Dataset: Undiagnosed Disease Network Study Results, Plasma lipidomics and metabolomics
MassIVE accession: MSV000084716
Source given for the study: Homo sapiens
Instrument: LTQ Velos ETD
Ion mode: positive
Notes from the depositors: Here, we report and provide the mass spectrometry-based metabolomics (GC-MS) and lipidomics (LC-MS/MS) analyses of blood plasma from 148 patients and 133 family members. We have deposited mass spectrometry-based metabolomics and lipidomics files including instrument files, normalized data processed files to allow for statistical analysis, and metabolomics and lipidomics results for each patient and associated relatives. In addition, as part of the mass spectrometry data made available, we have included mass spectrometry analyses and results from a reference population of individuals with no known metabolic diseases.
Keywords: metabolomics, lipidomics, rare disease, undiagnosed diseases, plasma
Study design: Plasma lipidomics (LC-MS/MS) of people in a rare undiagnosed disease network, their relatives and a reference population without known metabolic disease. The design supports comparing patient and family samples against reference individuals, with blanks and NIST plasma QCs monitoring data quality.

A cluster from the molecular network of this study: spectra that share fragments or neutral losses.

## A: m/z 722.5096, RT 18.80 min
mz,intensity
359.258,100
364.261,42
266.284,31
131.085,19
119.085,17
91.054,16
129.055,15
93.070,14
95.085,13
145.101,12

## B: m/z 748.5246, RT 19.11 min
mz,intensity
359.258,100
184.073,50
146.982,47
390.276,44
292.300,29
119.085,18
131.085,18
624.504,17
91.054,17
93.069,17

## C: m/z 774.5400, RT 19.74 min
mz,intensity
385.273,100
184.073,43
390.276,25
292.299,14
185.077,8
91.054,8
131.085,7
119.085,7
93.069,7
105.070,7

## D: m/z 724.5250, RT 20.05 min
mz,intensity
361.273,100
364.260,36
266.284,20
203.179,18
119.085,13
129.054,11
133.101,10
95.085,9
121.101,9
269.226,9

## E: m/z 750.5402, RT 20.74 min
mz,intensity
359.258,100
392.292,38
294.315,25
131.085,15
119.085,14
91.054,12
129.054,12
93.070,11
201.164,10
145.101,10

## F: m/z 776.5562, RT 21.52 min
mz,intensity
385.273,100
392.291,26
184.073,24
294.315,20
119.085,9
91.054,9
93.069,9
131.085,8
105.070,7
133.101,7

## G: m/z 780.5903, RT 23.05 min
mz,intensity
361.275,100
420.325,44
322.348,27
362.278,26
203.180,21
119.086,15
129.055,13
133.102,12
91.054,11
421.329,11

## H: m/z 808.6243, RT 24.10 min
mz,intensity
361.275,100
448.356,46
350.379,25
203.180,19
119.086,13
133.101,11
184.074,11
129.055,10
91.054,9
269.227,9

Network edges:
E - A: 28.031 (+C2H4)
D - A: 2.015 (+H2)
B - A: 26.015 (+C2H2)
F - E: 26.016 (+C2H2)
G - D: 56.065 (+C4H8)
C - B: 26.015 (+C2H2)
H - G: 28.034 (+C2H4)

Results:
A: [M+H]+ of PE O-36:6, C41H72NO7P; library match, given at the level the spectrum supports. Only the total of carbons and double bonds is known.
E: The ion is C43H77NO7P+.
D: The ion is C41H75NO7P+.
B: The ion is C43H75NO7P+.
F: The ion is C45H79NO7P+.
G: Main product ions: 361.275 C23H37O3+, 322.348 C22H44N+, 203.180 C15H23+. The ion is C45H83NO7P+. Confidence 1.00.
C: The ion is C45H77NO7P+.
H: Fragments: 448.356 C24H51NO4P+, 361.275 C23H37O3+. The ion is C47H87NO7P+. Likely class: Glycerophospholipids. Confidence 0.99.
